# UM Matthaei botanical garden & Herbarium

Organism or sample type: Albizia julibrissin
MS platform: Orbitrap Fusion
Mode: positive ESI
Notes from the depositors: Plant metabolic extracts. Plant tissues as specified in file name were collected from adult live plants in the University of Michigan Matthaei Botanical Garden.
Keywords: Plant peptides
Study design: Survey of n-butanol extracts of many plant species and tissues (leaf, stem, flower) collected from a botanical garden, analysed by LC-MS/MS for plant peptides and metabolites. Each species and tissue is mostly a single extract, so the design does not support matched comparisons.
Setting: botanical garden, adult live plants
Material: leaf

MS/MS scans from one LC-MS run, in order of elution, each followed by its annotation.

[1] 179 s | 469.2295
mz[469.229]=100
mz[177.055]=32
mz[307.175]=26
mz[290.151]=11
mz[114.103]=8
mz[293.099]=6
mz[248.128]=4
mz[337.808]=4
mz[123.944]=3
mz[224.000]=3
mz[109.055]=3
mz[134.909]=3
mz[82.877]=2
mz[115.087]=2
Ion C21H33N4O8+, likely [M+H]+ of C21H32N4O8; structure open. Confidence 0.97.
Ranked candidates for C21H32N4O8 [M+H]+: COc1cc(C=CC(=O)NCCCCN=C(N)N)ccc1OC1OC(CO)C(O)C(O)C1O (in silico) (0.11) | other (0.89)
Peaks: 114.103 C5H12N3+ | 115.087 C5H11N2O+ | 177.055 C10H9O3+ | 248.128 C14H18NO3+ | 290.151 C15H20N3O3+ | 293.099 C10H17N2O8+ | 307.175 C14H27O7+ | 469.229 C21H33N4O8+ precursor

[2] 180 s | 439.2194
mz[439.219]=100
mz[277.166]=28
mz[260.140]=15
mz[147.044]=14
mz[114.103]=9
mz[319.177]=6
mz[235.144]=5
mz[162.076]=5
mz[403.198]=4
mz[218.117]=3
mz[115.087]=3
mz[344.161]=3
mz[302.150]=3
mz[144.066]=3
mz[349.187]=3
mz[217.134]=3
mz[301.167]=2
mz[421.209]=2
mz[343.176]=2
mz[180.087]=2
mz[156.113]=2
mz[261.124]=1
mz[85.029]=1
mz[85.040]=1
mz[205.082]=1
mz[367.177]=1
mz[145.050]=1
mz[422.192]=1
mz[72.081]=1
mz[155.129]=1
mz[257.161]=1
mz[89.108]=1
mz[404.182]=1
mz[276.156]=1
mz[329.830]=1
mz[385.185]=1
Ion C20H31N4O7+, likely [M+H]+ of C20H30N4O7; structure open. Confidence 0.95.
Ranked candidates for C20H30N4O7 [M+H]+: N=C(NCCCCNC(=O)C=Cc1ccc(O)cc1)NC1OC(CO)C(O)C(O)C1O (in silico) (0.15) | other (0.85)
Peaks: 85.029 C4H5O2+ | 114.103 C5H12N3+ | 115.087 C5H11N2O+ | 144.066 C6H10NO3+ | 147.044 C9H7O2+ | 156.113 C7H14N3O+ | 162.076 C6H12NO4+ | 180.087 C6H14NO5+ | 217.134 C13H17N2O+ | 218.117 C13H16NO2+ | 235.144 C13H19N2O2+ | 260.140 C14H18N3O2+ | 261.124 C14H17N2O3+ | 302.150 C16H20N3O3+ | 344.161 C18H22N3O4+ (loss of C2H9NO3) | 349.187 C17H25N4O4+ (loss of C3H6O3) | 403.198 C20H27N4O5+ (loss of 2 H2O) | 421.209 C20H29N4O6+ (loss of H2O) | 439.219 C20H31N4O7+ precursor

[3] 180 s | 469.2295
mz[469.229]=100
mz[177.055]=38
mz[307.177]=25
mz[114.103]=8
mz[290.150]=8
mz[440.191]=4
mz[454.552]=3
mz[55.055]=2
Ion C21H33N4O8+, likely [M+H]+ of C21H32N4O8; structure open. Confidence 0.98.
Ranked candidates for C21H32N4O8 [M+H]+: COc1cc(C=CC(=O)NCCCCN=C(N)N)ccc1OC1OC(CO)C(O)C(O)C1O (in silico) (0.11) | other (0.89)
Peaks: 55.055 C4H7+ | 114.103 C5H12N3+ | 177.055 C10H9O3+ | 290.150 C15H20N3O3+ | 307.177 C15H23N4O3+ | 440.191 C19H28N4O8+• | 469.229 C21H33N4O8+ precursor

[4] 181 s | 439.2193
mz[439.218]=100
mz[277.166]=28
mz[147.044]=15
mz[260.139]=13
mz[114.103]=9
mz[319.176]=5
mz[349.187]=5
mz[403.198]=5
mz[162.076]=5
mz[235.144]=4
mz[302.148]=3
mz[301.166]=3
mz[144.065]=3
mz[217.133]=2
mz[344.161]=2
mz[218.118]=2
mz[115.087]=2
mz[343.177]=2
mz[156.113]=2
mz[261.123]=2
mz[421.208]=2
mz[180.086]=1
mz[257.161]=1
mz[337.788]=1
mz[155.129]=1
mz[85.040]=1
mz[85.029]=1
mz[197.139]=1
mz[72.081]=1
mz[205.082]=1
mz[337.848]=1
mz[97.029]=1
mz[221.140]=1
Ion C20H31N4O7+, likely [M+H]+ of C20H30N4O7; structure open. Class: Cinnamic acids and derivatives. Confidence 0.96.
Ranked candidates for C20H30N4O7 [M+H]+: N=C(NCCCCNC(=O)C=Cc1ccc(O)cc1)NC1OC(CO)C(O)C(O)C1O (in silico) (0.15) | other (0.85)
Peaks: 114.103 C5H12N3+ | 115.087 C5H11N2O+ | 144.065 C6H10NO3+ | 147.044 C9H7O2+ | 156.113 C7H14N3O+ | 162.076 C6H12NO4+ | 180.086 C6H14NO5+ | 217.133 C13H17N2O+ | 218.118 C13H16NO2+ | 235.144 C13H19N2O2+ | 260.139 C14H18N3O2+ | 261.123 C14H17N2O3+ | 302.148 C13H22N2O6+• | 344.161 C18H22N3O4+ (loss of C2H9NO3) | 349.187 C17H25N4O4+ (loss of C3H6O3) | 403.198 C20H27N4O5+ (loss of 2 H2O) | 421.208 C20H29N4O6+ (loss of H2O) | 439.218 C20H31N4O7+ precursor

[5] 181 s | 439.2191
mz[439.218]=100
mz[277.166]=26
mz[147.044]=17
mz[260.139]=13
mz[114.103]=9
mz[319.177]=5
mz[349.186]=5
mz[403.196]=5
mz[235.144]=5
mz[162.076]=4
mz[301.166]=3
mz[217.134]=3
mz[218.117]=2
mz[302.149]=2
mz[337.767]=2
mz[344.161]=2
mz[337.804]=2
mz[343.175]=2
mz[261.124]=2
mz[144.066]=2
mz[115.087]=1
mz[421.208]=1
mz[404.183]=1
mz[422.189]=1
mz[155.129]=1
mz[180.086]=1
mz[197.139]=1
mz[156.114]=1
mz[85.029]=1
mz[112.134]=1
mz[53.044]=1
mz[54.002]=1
Ion C20H31N4O7+, likely [M+H]+ of C20H30N4O7; structure open. Class: Cinnamic acids and derivatives. Confidence 0.95.
Ranked candidates for C20H30N4O7 [M+H]+: N=C(NCCCCNC(=O)C=Cc1ccc(O)cc1)NC1OC(CO)C(O)C(O)C1O (in silico) (0.15) | other (0.85)
Peaks: 85.029 C4H5O2+ | 114.103 C5H12N3+ | 115.087 C5H11N2O+ | 144.066 C6H10NO3+ | 147.044 C9H7O2+ | 155.129 C7H15N4+ | 156.114 C7H14N3O+ | 162.076 C6H12NO4+ | 217.134 C13H17N2O+ | 235.144 C13H19N2O2+ | 260.139 C14H18N3O2+ | 261.124 C14H17N2O3+ | 277.166 C14H21N4O2+ | 302.149 C16H20N3O3+ | 344.161 C18H22N3O4+ (loss of C2H9NO3) | 404.183 C20H26N3O6+ (loss of H2O + NH3) | 421.208 C20H29N4O6+ (loss of H2O) | 439.218 C20H31N4O7+ precursor

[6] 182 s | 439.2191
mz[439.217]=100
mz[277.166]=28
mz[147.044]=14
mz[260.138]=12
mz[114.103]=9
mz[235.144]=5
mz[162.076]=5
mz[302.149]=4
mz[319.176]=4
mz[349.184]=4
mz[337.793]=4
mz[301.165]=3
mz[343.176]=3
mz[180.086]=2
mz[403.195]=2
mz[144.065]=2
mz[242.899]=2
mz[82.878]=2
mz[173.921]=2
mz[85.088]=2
Ion C20H31N4O7+, likely [M+H]+ of C20H30N4O7; structure open. Confidence 0.94.
Ranked candidates for C20H30N4O7 [M+H]+: N=C(NCCCCNC(=O)C=Cc1ccc(O)cc1)NC1OC(CO)C(O)C(O)C1O (in silico) (0.15) | other (0.85)
Peaks: 114.103 C5H12N3+ | 144.065 C6H10NO3+ | 147.044 C9H7O2+ | 162.076 C6H12NO4+ | 180.086 C6H14NO5+ | 235.144 C13H19N2O2+ | 302.149 C13H22N2O6+• | 439.217 C20H31N4O7+ precursor

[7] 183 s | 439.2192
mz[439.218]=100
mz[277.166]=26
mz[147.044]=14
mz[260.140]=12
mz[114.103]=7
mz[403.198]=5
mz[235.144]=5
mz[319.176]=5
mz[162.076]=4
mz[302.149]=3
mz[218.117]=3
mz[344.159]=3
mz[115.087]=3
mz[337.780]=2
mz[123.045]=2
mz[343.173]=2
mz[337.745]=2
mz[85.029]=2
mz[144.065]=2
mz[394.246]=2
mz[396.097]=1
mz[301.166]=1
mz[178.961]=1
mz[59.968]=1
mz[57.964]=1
Ion C20H31N4O7+, likely [M+H]+ of C20H30N4O7; structure open. Class: Cinnamic acids and derivatives. Confidence 0.95.
Ranked candidates for C20H30N4O7 [M+H]+: N=C(NCCCCNC(=O)C=Cc1ccc(O)cc1)NC1OC(CO)C(O)C(O)C1O (in silico) (0.15) | other (0.85)
Peaks: 85.029 C4H5O2+ | 114.103 C5H12N3+ | 115.087 C5H11N2O+ | 123.045 C7H7O2+ | 144.065 C6H10NO3+ | 147.044 C9H7O2+ | 162.076 C6H12NO4+ | 235.144 C13H19N2O2+ | 260.140 C14H18N3O2+ | 277.166 C14H21N4O2+ | 302.149 C16H20N3O3+ | 344.159 C15H24N2O7+• | 403.198 C20H27N4O5+ (loss of 2 H2O) | 439.218 C20H31N4O7+ precursor

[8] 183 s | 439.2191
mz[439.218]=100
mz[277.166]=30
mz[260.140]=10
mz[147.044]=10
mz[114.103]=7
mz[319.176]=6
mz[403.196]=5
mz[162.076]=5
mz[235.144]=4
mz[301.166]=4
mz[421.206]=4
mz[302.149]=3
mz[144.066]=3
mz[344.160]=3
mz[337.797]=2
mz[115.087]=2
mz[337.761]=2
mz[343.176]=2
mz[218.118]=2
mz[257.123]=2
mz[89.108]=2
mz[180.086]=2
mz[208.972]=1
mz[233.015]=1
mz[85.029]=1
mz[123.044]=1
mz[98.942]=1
Ion C20H31N4O7+, likely [M+H]+ of C20H30N4O7; structure open. Class: Cinnamic acids and derivatives. Confidence 0.94.
Ranked candidates for C20H30N4O7 [M+H]+: N=C(NCCCCNC(=O)C=Cc1ccc(O)cc1)NC1OC(CO)C(O)C(O)C1O (in silico) (0.15) | other (0.85)
Peaks: 85.029 C4H5O2+ | 89.108 C4H13N2+ | 114.103 C5H12N3+ | 115.087 C5H11N2O+ | 123.044 C7H7O2+ | 144.066 C6H10NO3+ | 147.044 C9H7O2+ | 162.076 C6H12NO4+ | 218.118 C13H16NO2+ | 233.015 C5H5N4O7+ | 235.144 C13H19N2O2+ | 260.140 C14H18N3O2+ | 277.166 C14H21N4O2+ | 302.149 C13H22N2O6+• | 344.160 C18H22N3O4+ (loss of C2H9NO3) | 439.218 C20H31N4O7+ precursor

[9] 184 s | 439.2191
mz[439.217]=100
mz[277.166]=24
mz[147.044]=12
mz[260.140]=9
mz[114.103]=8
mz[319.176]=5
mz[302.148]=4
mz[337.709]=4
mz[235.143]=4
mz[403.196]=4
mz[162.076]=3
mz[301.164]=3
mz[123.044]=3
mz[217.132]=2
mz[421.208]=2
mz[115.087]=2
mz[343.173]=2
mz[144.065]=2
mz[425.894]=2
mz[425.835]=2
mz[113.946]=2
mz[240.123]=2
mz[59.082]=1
Ion C20H31N4O7+, likely [M+H]+ of C20H30N4O7; structure open. Class: Cinnamic acids and derivatives. Confidence 0.94.
Ranked candidates for C20H30N4O7 [M+H]+: N=C(NCCCCNC(=O)C=Cc1ccc(O)cc1)NC1OC(CO)C(O)C(O)C1O (in silico) (0.15) | other (0.85)
Peaks: 114.103 C5H12N3+ | 115.087 C5H11N2O+ | 123.044 C7H7O2+ | 144.065 C6H10NO3+ | 147.044 C9H7O2+ | 162.076 C6H12NO4+ | 240.123 C12H18NO4+ | 260.140 C14H18N3O2+ | 301.164 C15H25O6+ | 302.148 C13H22N2O6+• | 421.208 C20H29N4O6+ (loss of H2O) | 439.217 C20H31N4O7+ precursor

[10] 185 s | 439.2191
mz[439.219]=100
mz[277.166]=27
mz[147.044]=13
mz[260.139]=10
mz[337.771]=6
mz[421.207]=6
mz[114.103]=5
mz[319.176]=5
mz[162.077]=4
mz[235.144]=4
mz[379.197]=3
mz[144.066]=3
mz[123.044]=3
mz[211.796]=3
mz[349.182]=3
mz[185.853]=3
Ion C20H31N4O7+, likely [M+H]+ of C20H30N4O7; structure open. Confidence 0.91.
Peaks: 114.103 C5H12N3+ | 123.044 C7H7O2+ | 144.066 C6H10NO3+ | 147.044 C9H7O2+ | 162.077 C6H12NO4+ | 235.144 C13H19N2O2+ | 260.139 C14H18N3O2+ | 379.197 C18H27N4O5+ (loss of C2H4O2) | 439.219 C20H31N4O7+ precursor

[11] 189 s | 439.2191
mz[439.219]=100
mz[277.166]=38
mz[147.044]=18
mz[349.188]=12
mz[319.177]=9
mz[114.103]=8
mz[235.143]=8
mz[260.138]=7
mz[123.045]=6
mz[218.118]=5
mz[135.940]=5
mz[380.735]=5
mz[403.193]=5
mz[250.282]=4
Ion C20H31N4O7+, likely [M+H]+ of C20H30N4O7; structure open. Confidence 0.91.
Peaks: 114.103 C5H12N3+ | 123.045 C7H7O2+ | 147.044 C9H7O2+ | 218.118 C13H16NO2+ | 277.166 C14H21N4O2+ | 349.188 C17H25N4O4+ (loss of C3H6O3) | 439.219 C20H31N4O7+ precursor

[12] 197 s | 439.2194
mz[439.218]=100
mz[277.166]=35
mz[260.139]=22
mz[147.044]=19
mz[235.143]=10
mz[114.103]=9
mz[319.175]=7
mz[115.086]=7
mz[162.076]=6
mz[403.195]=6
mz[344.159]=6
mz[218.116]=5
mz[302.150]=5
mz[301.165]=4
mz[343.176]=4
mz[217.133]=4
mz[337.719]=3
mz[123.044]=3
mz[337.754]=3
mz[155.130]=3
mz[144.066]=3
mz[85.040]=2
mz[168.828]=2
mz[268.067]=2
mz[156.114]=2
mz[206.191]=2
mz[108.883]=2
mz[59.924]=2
Ion C20H31N4O7+, likely [M+H]+ of C20H30N4O7; structure open. Class: Cinnamic acids and derivatives. Confidence 0.96.
Ranked candidates for C20H30N4O7 [M+H]+: N=C(NCCCCNC(=O)C=Cc1ccc(O)cc1)NC1OC(CO)C(O)C(O)C1O (in silico) (0.15) | other (0.85)
Peaks: 85.040 C3H5N2O+ | 114.103 C5H12N3+ | 115.086 C5H11N2O+ | 123.044 C7H7O2+ | 144.066 C6H10NO3+ | 147.044 C9H7O2+ | 155.130 C7H15N4+ | 156.114 C7H14N3O+ | 162.076 C6H12NO4+ | 206.191 C14H24N+ | 235.143 C13H19N2O2+ | 260.139 C14H18N3O2+ | 302.150 C16H20N3O3+ | 319.175 C15H27O7+ | 344.159 C15H24N2O7+• | 439.218 C20H31N4O7+ precursor

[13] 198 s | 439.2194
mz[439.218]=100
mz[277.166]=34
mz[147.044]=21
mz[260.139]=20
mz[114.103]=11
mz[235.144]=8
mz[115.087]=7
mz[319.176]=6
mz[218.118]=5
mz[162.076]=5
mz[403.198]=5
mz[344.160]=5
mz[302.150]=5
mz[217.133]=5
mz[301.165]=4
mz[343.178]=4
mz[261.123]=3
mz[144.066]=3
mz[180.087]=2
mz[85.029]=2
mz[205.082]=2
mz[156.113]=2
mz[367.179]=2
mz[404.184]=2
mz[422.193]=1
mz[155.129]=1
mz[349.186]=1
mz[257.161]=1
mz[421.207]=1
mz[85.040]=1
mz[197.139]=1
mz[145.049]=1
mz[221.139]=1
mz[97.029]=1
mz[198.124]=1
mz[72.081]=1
Ion C20H31N4O7+, likely [M+H]+ of C20H30N4O7; structure open. Class: Cinnamic acids and derivatives. Confidence 0.96.
Ranked candidates for C20H30N4O7 [M+H]+: N=C(NCCCCNC(=O)C=Cc1ccc(O)cc1)NC1OC(CO)C(O)C(O)C1O (in silico) (0.15) | other (0.85)
Peaks: 85.029 C4H5O2+ | 114.103 C5H12N3+ | 115.087 C5H11N2O+ | 144.066 C6H10NO3+ | 147.044 C9H7O2+ | 156.113 C7H14N3O+ | 162.076 C6H12NO4+ | 180.087 C6H14NO5+ | 205.082 C7H13N2O5+ | 217.133 C13H17N2O+ | 218.118 C13H16NO2+ | 235.144 C13H19N2O2+ | 260.139 C14H18N3O2+ | 261.123 C14H17N2O3+ | 302.150 C16H20N3O3+ | 344.160 C18H22N3O4+ (loss of C2H9NO3) | 367.179 C20H23N4O3+ (loss of H8O4) | 403.198 C20H27N4O5+ (loss of 2 H2O) | 404.184 C20H26N3O6+ (loss of H2O + NH3) | 422.193 C20H28N3O7+ (loss of NH3) | 439.218 C20H31N4O7+ precursor

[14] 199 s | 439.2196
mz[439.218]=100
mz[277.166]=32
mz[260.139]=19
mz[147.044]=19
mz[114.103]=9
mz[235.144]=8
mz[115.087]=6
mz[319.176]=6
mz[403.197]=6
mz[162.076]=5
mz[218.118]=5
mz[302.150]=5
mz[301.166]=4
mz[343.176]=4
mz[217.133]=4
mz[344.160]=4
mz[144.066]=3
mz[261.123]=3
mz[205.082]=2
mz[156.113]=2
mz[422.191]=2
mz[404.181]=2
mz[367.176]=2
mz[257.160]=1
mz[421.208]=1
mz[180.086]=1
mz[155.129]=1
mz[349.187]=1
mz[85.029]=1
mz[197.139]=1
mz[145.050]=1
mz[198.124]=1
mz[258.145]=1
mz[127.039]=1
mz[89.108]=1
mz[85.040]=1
Ion C20H31N4O7+, likely [M+H]+ of C20H30N4O7; structure open. Confidence 0.95.
Ranked candidates for C20H30N4O7 [M+H]+: N=C(NCCCCNC(=O)C=Cc1ccc(O)cc1)NC1OC(CO)C(O)C(O)C1O (in silico) (0.15) | other (0.85)
Peaks: 114.103 C5H12N3+ | 115.087 C5H11N2O+ | 144.066 C6H10NO3+ | 147.044 C9H7O2+ | 155.129 C7H15N4+ | 156.113 C7H14N3O+ | 162.076 C6H12NO4+ | 180.086 C6H14NO5+ | 205.082 C7H13N2O5+ | 217.133 C13H17N2O+ | 218.118 C13H16NO2+ | 235.144 C13H19N2O2+ | 257.160 C11H21N4O3+ | 260.139 C14H18N3O2+ | 261.123 C14H17N2O3+ | 302.150 C16H20N3O3+ | 344.160 C18H22N3O4+ (loss of C2H9NO3) | 403.197 C20H27N4O5+ (loss of 2 H2O) | 404.181 C20H26N3O6+ (loss of H2O + NH3) | 421.208 C20H29N4O6+ (loss of H2O) | 422.191 C20H28N3O7+ (loss of NH3) | 439.218 C20H31N4O7+ precursor

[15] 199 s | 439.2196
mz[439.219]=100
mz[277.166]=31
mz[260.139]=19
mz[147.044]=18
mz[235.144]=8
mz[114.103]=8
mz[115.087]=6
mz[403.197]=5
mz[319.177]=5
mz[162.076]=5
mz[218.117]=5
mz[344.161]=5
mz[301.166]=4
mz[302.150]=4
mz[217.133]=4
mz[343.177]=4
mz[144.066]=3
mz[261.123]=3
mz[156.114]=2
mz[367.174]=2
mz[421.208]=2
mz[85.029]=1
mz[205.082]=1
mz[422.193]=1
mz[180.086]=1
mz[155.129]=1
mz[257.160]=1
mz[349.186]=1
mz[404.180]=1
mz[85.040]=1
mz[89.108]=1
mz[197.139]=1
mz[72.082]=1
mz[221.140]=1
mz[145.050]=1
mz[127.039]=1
Ion C20H31N4O7+, likely [M+H]+ of C20H30N4O7; structure open. Confidence 0.96.
Ranked candidates for C20H30N4O7 [M+H]+: N=C(NCCCCNC(=O)C=Cc1ccc(O)cc1)NC1OC(CO)C(O)C(O)C1O (in silico) (0.15) | other (0.85)
Peaks: 85.029 C4H5O2+ | 114.103 C5H12N3+ | 115.087 C5H11N2O+ | 144.066 C6H10NO3+ | 147.044 C9H7O2+ | 156.114 C7H14N3O+ | 162.076 C6H12NO4+ | 205.082 C7H13N2O5+ | 217.133 C13H17N2O+ | 218.117 C13H16NO2+ | 235.144 C13H19N2O2+ | 260.139 C14H18N3O2+ | 261.123 C14H17N2O3+ | 302.150 C16H20N3O3+ | 344.161 C18H22N3O4+ (loss of C2H9NO3) | 403.197 C20H27N4O5+ (loss of 2 H2O) | 421.208 C20H29N4O6+ (loss of H2O) | 422.193 C20H28N3O7+ (loss of NH3) | 439.219 C20H31N4O7+ precursor

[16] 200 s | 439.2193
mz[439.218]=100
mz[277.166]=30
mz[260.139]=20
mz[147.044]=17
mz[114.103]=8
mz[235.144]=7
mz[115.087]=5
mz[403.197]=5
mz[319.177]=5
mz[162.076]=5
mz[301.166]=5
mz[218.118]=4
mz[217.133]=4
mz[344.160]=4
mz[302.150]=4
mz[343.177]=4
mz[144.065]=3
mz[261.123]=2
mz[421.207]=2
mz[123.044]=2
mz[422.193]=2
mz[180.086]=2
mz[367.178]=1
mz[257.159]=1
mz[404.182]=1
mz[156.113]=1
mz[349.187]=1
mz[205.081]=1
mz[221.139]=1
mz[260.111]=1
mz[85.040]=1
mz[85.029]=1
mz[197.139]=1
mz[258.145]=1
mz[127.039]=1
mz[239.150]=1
Ion C20H31N4O7+, likely [M+H]+ of C20H30N4O7; structure open. Confidence 0.95.
Ranked candidates for C20H30N4O7 [M+H]+: N=C(NCCCCNC(=O)C=Cc1ccc(O)cc1)NC1OC(CO)C(O)C(O)C1O (in silico) (0.15) | other (0.85)
Peaks: 114.103 C5H12N3+ | 115.087 C5H11N2O+ | 123.044 C7H7O2+ | 144.065 C6H10NO3+ | 147.044 C9H7O2+ | 162.076 C6H12NO4+ | 180.086 C6H14NO5+ | 217.133 C13H17N2O+ | 218.118 C13H16NO2+ | 235.144 C13H19N2O2+ | 260.139 C14H18N3O2+ | 261.123 C14H17N2O3+ | 302.150 C16H20N3O3+ | 344.160 C18H22N3O4+ (loss of C2H9NO3) | 403.197 C20H27N4O5+ (loss of 2 H2O) | 404.182 C20H26N3O6+ (loss of H2O + NH3) | 421.207 C20H29N4O6+ (loss of H2O) | 422.193 C20H28N3O7+ (loss of NH3) | 439.218 C20H31N4O7+ precursor

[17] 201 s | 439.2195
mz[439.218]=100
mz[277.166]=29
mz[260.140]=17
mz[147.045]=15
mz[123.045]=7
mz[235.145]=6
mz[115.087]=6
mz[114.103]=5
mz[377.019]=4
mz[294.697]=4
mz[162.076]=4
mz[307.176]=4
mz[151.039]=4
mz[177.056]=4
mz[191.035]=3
Ion C20H31N4O7+, likely [M+H]+ of C20H30N4O7; structure open. Class: Organooxygen compounds. Confidence 0.93.
Ranked candidates for C20H30N4O7 [M+H]+: N=C(N)NCCCCNC(=O)C=Cc1ccc(OC2OC(CO)C(O)C(O)C2O)cc1 (in silico) (0.15) | other (0.85)
Peaks: 114.103 C5H12N3+ | 115.087 C5H11N2O+ | 123.045 C7H7O2+ | 147.045 C9H7O2+ | 151.039 C8H7O3+ | 162.076 C6H12NO4+ | 177.056 C10H9O3+ | 235.145 C13H19N2O2+ | 260.140 C14H18N3O2+ | 277.166 C14H21N4O2+ | 439.218 C20H31N4O7+ precursor

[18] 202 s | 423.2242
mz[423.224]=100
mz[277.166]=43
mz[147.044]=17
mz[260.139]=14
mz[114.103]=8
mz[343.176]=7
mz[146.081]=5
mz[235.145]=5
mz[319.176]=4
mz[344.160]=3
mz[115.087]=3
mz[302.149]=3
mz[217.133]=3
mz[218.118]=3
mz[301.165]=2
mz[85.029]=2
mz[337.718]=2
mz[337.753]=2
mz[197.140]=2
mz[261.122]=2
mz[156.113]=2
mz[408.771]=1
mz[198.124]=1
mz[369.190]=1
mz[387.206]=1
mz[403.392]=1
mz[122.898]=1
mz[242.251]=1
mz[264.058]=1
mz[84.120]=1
Ion C20H31N4O6+, likely [M+H]+ of C20H30N4O6; structure open. Class: Cinnamic acids and derivatives. Confidence 0.93.
Peaks: 85.029 C4H5O2+ | 114.103 C5H12N3+ | 115.087 C5H11N2O+ | 146.081 C6H12NO3+ | 147.044 C9H7O2+ | 197.140 C9H17N4O+ | 217.133 C13H17N2O+ | 218.118 C13H16NO2+ | 235.145 C13H19N2O2+ | 260.139 C14H18N3O2+ | 301.165 C15H25O6+ | 302.149 C16H20N3O3+ | 319.176 C16H23N4O3+ | 343.176 C18H23N4O3+ (loss of C2H8O3) | 344.160 C18H22N3O4+ (loss of C2H9NO2) | 423.224 C20H31N4O6+ precursor
